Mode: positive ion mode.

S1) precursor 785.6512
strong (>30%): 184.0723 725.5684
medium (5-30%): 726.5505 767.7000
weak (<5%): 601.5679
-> Fragments are those of a sphingomyelin. Mass fits SM 40:2;O2, C45H89N2O6P, as [M+H]+. Sum composition; the individual chains are not resolved. RT 1319 s.

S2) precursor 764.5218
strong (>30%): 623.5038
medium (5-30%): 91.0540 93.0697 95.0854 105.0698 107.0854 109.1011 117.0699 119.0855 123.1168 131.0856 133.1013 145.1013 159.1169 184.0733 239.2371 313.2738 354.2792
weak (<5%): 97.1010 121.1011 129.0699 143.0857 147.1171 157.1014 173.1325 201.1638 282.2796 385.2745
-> Composition C43H75NO8P+; not identified further. Class: Glycerophospholipids. Confidence 1.00. RT 1126 s.
Assigned peaks: 91.0540: C7H7+ | 93.0697: C7H9+ | 95.0854: C7H11+ | 105.0698: C8H9+ | 107.0854: C8H11+ | 109.1011: C8H13+ | 117.0699: C9H9+ | 119.0855: C9H11+ | 121.1011: C9H13+ | 123.1168: C9H15+ | 131.0856: C10H11+ | 133.1013: C10H13+ | 143.0857: C11H11+ | 145.1013: C11H13+ | 159.1169: C12H15+ | 184.0733: C5H15NO4P+ | 239.2371: C16H31O+ | 282.2796: C18H36NO+ | 313.2738: C19H37O3+ | 354.2792: C24H36NO+ | 385.2745: C25H37O3+ | 623.5038: C41H67O4+

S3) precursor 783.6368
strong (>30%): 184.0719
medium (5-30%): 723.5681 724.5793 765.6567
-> Level 3: SM 40:3;O2 | C45H87N2O6P | [M+H]+. Sum composition; the individual chains are not resolved. RT 1247 s.
Assigned peaks: 723.5681: C43H80O6P+

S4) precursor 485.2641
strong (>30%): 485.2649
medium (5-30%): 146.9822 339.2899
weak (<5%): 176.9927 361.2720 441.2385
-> Likely formula C23H43O7P ([M+Na]+, ion C23H43NaO7P+). Class: Glycerophospholipids. Confidence 0.95. RT 472 s.
Ranked candidates for C23H43O7P [M+Na]+: 0.17 CCCCCCCCC=CCCCCCCCC(=O)OCC(O)COP1(=O)OCCO1 (in silico) | 0.03 C=COP(=O)(O)OCC(O)COC(=O)CCCCCCCC=CCCCCCCCC (in silico) | 0.80 none of these
Assigned peaks: 146.9822: C2H5NaO4P+ | 339.2899: C21H39O3+ | 361.2720: C21H38NaO3+ | 485.2649: C23H43NaO7P+ (precursor)

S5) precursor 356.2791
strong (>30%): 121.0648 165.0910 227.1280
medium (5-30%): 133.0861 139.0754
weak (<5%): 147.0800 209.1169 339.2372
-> Composition C20H38NO4+; not identified further. Class: Benzene and substituted derivatives. Confidence 1.00. RT 386 s.
Assigned peaks: 121.0648: C8H9O+ | 139.0754: C8H11O2+ | 165.0910: C10H13O2+ | 227.1280: C12H19O4+

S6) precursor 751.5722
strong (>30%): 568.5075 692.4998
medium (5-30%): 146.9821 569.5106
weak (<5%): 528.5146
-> Likely formula C41H81N2O6P ([M+Na]+, ion C41H81N2NaO6P+). Class: Sphingolipids. Confidence 0.95. RT 1119 s.
Assigned peaks: 146.9821: C2H5NaO4P+ | 692.4998: C38H72NNaO6P+

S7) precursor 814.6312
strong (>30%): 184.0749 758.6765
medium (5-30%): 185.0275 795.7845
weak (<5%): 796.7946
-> Likely formula C46H88NO8P ([M+H]+, ion C46H89NO8P+). Class: Glycerophospholipids. Confidence 0.94. RT 1357 s.
Assigned peaks: 184.0749: C12H10NO+

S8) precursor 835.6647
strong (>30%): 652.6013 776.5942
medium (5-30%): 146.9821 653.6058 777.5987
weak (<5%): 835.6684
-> Likely formula C47H93N2O6P ([M+Na]+, ion C47H93N2NaO6P+). Class: Sphingolipids. Confidence 0.96. RT 1402 s.
Assigned peaks: 146.9821: C2H5NaO4P+ | 776.5942: C44H84NNaO6P+ | 835.6684: C47H93N2NaO6P+ (precursor)

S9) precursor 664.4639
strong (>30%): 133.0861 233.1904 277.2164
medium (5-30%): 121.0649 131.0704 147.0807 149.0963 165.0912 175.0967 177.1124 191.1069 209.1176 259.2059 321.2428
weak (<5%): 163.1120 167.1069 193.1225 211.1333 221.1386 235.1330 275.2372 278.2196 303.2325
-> Likely formula C34H62O11 ([M+NH4]+, ion C34H66NO11+). Class: Benzene and substituted derivatives. Confidence 0.97. RT 341 s.
Ranked candidates for C34H62O11 [M+NH4]+: 0.47 Oxtoxynol-10, CC(C)(C)CC(C)(C)c1ccc(OCCOCCOCCOCCOCCOCCOCCOCCOCCOCCO)cc1 | 0.09 CCCCCCCCc1ccc(OCCOCCOCCOCCOCCOCCOCCOCCOCCOCCO)cc1 | 0.03 CCCCCC(C)(C)c1ccc(OCCOCCOCCOCCOCCOCCOCCOCCOCCOCCO)cc1 | 0.41 none of these
Assigned peaks: 121.0649: C8H9O+ | 131.0704: C6H11O3+ | 133.0861: C6H13O3+ | 147.0807: C10H11O+ | 149.0963: C10H13O+ | 165.0912: C10H13O2+ | 167.1069: C10H15O2+ | 175.0967: C8H15O4+ | 177.1124: C8H17O4+ | 191.1069: C12H15O2+ | 209.1176: C12H17O3+ | 221.1386: C10H21O5+ | 233.1904: C16H25O+ | 259.2059: C18H27O+ | 277.2164: C18H29O2+ | 321.2428: C20H33O3+

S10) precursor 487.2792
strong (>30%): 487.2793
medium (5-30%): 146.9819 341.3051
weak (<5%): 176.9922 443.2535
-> Likely formula C23H45O7P ([M+Na]+, ion C23H45NaO7P+). Class: Glycerophospholipids. Confidence 0.90. RT 550 s.
Ranked candidates for C23H45O7P [M+Na]+: 0.19 CCCCCCCCCCCCCCCCCC(=O)OCC(O)COP1(=O)OCCO1 (in silico) | 0.81 none of these
Assigned peaks: 146.9819: C2H5NaO4P+ | 341.3051: C21H41O3+ | 443.2535: C21H41NaO6P+ | 487.2793: C23H45NaO7P+ (precursor)

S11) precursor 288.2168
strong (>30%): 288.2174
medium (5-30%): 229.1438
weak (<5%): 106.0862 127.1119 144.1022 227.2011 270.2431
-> Composition C15H30NO4+; not identified further. Confidence 1.00. RT 176 s.
Assigned peaks: 106.0862: C4H12NO2+ | 127.1119: C8H15O+ | 144.1022: C7H14NO2+ | 229.1438: C12H21O4+ | 288.2174: C15H30NO4+ (precursor)

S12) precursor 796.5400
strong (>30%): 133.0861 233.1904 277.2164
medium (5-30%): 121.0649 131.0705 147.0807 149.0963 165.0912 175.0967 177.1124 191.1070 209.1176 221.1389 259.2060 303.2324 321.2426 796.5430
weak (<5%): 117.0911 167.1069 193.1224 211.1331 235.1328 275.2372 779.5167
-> Likely formula C40H74O14 ([M+NH4]+, ion C40H78NO14+). Confidence 0.92. RT 330 s.
Ranked candidates for C40H74O14 [M+NH4]+: 0.46 Triton X-100.13, CC(C)(C)CC(C)(C)c1ccc(OCCOCCOCCOCCOCCOCCOCCOCCOCCOCCOCCOCCOCCO)cc1 | 0.13 CCCCCCCCc1ccc(OCCOCCOCCOCCOCCOCCOCCOCCOCCOCCOCCOCCOCCO)cc1 | 0.41 none of these
Assigned peaks: 121.0649: C8H9O+ | 131.0705: C6H11O3+ | 133.0861: C6H13O3+ | 147.0807: C10H11O+ | 149.0963: C10H13O+ | 165.0912: C10H13O2+ | 175.0967: C8H15O4+ | 177.1124: C8H17O4+ | 191.1070: C12H15O2+ | 193.1224: C12H17O2+ | 209.1176: C12H17O3+ | 211.1331: C12H19O3+ | 221.1389: C10H21O5+ | 233.1904: C16H25O+ | 259.2060: C18H27O+ | 277.2164: C18H29O2+ | 303.2324: C20H31O2+ | 321.2426: C20H33O3+ | 779.5167: C40H75O14+ | 796.5430: C40H78NO14+ (precursor)

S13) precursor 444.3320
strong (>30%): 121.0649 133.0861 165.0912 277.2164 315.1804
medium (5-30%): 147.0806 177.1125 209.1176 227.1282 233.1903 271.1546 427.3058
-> Composition C24H46NO6+; not identified further. Class: Benzene and substituted derivatives. Confidence 1.00. RT 373 s.
Assigned peaks: 121.0649: C8H9O+ | 147.0806: C10H11O+ | 165.0912: C10H13O2+ | 209.1176: C12H17O3+ | 227.1282: C12H19O4+ | 233.1903: C16H25O+ | 271.1546: C14H23O5+ | 315.1804: C16H27O6+ | 427.3058: C24H43O6+

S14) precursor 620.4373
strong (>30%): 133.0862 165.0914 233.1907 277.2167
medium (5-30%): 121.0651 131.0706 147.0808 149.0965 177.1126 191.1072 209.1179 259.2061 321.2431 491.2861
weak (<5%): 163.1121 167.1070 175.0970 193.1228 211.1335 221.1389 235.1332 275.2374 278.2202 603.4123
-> Likely formula C32H58O10 ([M+NH4]+, ion C32H62NO10+). Class: Benzene and substituted derivatives. Confidence 1.00. RT 346 s.
Ranked candidates for C32H58O10 [M+NH4]+: 0.44 Igepal CA, CC(C)(C)CC(C)(C)c1ccc(OCCOCCOCCOCCOCCOCCOCCOCCOCCO)cc1 | 0.14 CCCCCCCCc1ccc(OCCOCCOCCOCCOCCOCCOCCOCCOCCO)cc1 | 0.42 none of these
Assigned peaks: 121.0651: C8H9O+ | 131.0706: C6H11O3+ | 133.0862: C6H13O3+ | 147.0808: C10H11O+ | 149.0965: C10H13O+ | 165.0914: C10H13O2+ | 167.1070: C10H15O2+ | 175.0970: C8H15O4+ | 177.1126: C8H17O4+ | 191.1072: C12H15O2+ | 209.1179: C12H17O3+ | 221.1389: C10H21O5+ | 233.1907: C16H25O+ | 259.2061: C18H27O+ | 277.2167: C18H29O2+ | 321.2431: C20H33O3+ | 491.2861: C24H43O10+ | 603.4123: C32H59O10+

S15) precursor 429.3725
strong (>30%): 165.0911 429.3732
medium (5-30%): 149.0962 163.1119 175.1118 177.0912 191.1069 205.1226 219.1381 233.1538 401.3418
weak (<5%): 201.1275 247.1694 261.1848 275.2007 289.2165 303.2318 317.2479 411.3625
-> Composition C29H49O2+; not identified further. Class: Prenol lipids. Confidence 0.98. RT 965 s.
Assigned peaks: 149.0962: C10H13O+ | 163.1119: C11H15O+ | 165.0911: C10H13O2+ | 175.1118: C12H15O+ | 177.0912: C11H13O2+ | 191.1069: C12H15O2+ | 205.1226: C13H17O2+ | 219.1381: C14H19O2+ | 233.1538: C15H21O2+ | 289.2165: C19H29O2+ | 303.2318: C20H31O2+ | 401.3418: C27H45O2+ | 411.3625: C29H47O+ | 429.3732: C29H49O2+ (precursor)

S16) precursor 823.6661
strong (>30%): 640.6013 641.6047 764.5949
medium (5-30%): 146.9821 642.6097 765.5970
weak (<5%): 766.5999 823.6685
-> Likely formula C46H93N2O6P ([M+Na]+, ion C46H93N2NaO6P+). Class: Sphingolipids. Confidence 0.98. RT 1424 s.
Assigned peaks: 146.9821: C2H5NaO4P+ | 764.5949: C43H84NNaO6P+ | 823.6685: C46H93N2NaO6P+ (precursor)

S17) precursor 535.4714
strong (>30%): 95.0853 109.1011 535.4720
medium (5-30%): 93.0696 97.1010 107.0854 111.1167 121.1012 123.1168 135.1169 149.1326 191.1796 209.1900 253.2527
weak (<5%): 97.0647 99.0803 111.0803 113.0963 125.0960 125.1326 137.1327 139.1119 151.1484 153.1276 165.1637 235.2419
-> Composition C34H63O4+; not identified further. Class: Glycerolipids. Confidence 0.95. RT 1084 s.
Assigned peaks: 93.0696: C7H9+ | 95.0853: C7H11+ | 97.0647: C6H9O+ | 97.1010: C7H13+ | 107.0854: C8H11+ | 109.1011: C8H13+ | 111.0803: C7H11O+ | 111.1167: C8H15+ | 121.1012: C9H13+ | 123.1168: C9H15+ | 125.1326: C9H17+ | 135.1169: C10H15+ | 137.1327: C10H17+ | 139.1119: C9H15O+ | 149.1326: C11H17+ | 151.1484: C11H19+ | 153.1276: C10H17O+ | 191.1796: C14H23+ | 209.1900: C14H25O+ | 235.2419: C17H31+ | 253.2527: C17H33O+ | 535.4720: C34H63O4+ (precursor)

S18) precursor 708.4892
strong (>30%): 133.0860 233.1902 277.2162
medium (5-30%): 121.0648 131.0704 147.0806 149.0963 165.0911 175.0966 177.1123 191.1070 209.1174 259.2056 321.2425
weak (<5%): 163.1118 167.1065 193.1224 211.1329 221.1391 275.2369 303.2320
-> Likely formula C36H66O12 ([M+NH4]+, ion C36H70NO12+). Confidence 0.90. RT 337 s.
Ranked candidates for C36H66O12 [M+NH4]+: 0.44 Octoxynol-11, CC(C)(C)CC(C)(C)c1ccc(OCCOCCOCCOCCOCCOCCOCCOCCOCCOCCOCCO)cc1 | 0.20 CCCCCCCCc1ccc(OCCOCCOCCOCCOCCOCCOCCOCCOCCOCCOCCO)cc1 | 0.36 none of these
Assigned peaks: 121.0648: C8H9O+ | 131.0704: C6H11O3+ | 133.0860: C6H13O3+ | 147.0806: C10H11O+ | 149.0963: C10H13O+ | 163.1118: C11H15O+ | 165.0911: C10H13O2+ | 175.0966: C8H15O4+ | 177.1123: C8H17O4+ | 191.1070: C12H15O2+ | 209.1174: C12H17O3+ | 211.1329: C12H19O3+ | 233.1902: C16H25O+ | 259.2056: C18H27O+ | 275.2369: C19H31O+ | 277.2162: C18H29O2+ | 321.2425: C20H33O3+

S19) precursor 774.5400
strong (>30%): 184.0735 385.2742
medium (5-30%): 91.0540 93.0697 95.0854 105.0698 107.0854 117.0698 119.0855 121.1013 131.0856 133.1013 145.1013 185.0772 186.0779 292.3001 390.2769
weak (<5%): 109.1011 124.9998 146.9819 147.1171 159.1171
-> Composition C45H77NO7P+; not identified further. Class: Glycerophospholipids. Confidence 0.99. RT 1192 s.
Assigned peaks: 91.0540: C7H7+ | 93.0697: C7H9+ | 95.0854: C7H11+ | 105.0698: C8H9+ | 107.0854: C8H11+ | 117.0698: C9H9+ | 119.0855: C9H11+ | 121.1013: C9H13+ | 131.0856: C10H11+ | 133.1013: C10H13+ | 145.1013: C11H13+ | 184.0735: C5H15NO4P+ | 292.3001: C20H38N+ | 385.2742: C25H37O3+ | 390.2769: C20H41NO4P+

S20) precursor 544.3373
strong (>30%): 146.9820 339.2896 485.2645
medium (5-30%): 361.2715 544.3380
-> Likely formula C26H52NO7P ([M+Na]+, ion C26H52NNaO7P+). Class: Glycerophospholipids. Confidence 0.99. RT 452 s.
Assigned peaks: 146.9820: C2H5NaO4P+ | 339.2896: C21H39O3+ | 361.2715: C21H38NaO3+ | 485.2645: C23H43NaO7P+ | 544.3380: C26H52NNaO7P+ (precursor)

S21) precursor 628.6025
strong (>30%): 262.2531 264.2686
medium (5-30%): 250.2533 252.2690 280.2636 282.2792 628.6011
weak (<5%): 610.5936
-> ceramide; Cer 42:3;O2; C42H79NO3; [M+H-H2O]+. Only the total of carbons and double bonds is known. RT 1422 s.
Assigned peaks: 250.2533: C17H32N+ | 252.2690: C17H34N+ | 262.2531: C18H32N+ | 264.2686: C18H34N+ | 280.2636: C18H34NO+ | 282.2792: C18H36NO+ | 628.6011: C42H78NO2+ (precursor)

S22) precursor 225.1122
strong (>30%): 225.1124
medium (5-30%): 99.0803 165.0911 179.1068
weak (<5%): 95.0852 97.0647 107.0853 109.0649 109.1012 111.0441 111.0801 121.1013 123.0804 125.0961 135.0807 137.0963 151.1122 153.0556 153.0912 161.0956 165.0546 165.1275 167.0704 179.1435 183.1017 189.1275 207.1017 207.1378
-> Likely formula C12H16O4 ([M+H]+, ion C12H17O4+). Confidence 0.96. RT 221 s.
Assigned peaks: 95.0852: C7H11+ | 97.0647: C6H9O+ | 99.0803: C6H11O+ | 107.0853: C8H11+ | 109.0649: C7H9O+ | 109.1012: C8H13+ | 111.0441: C6H7O2+ | 111.0801: C7H11O+ | 121.1013: C9H13+ | 123.0804: C8H11O+ | 125.0961: C8H13O+ | 135.0807: C9H11O+ | 137.0963: C9H13O+ | 151.1122: C10H15O+ | 153.0556: C8H9O3+ | 153.0912: C9H13O2+ | 161.0956: C11H13O+ | 165.0546: C9H9O3+ | 165.0911: C10H13O2+ | 167.0704: C9H11O3+ | 179.1068: C11H15O2+ | 183.1017: C10H15O3+ | 207.1017: C12H15O3+ | 225.1124: C12H17O4+ (precursor)

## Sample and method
MS platform: LTQ Velos ETD
This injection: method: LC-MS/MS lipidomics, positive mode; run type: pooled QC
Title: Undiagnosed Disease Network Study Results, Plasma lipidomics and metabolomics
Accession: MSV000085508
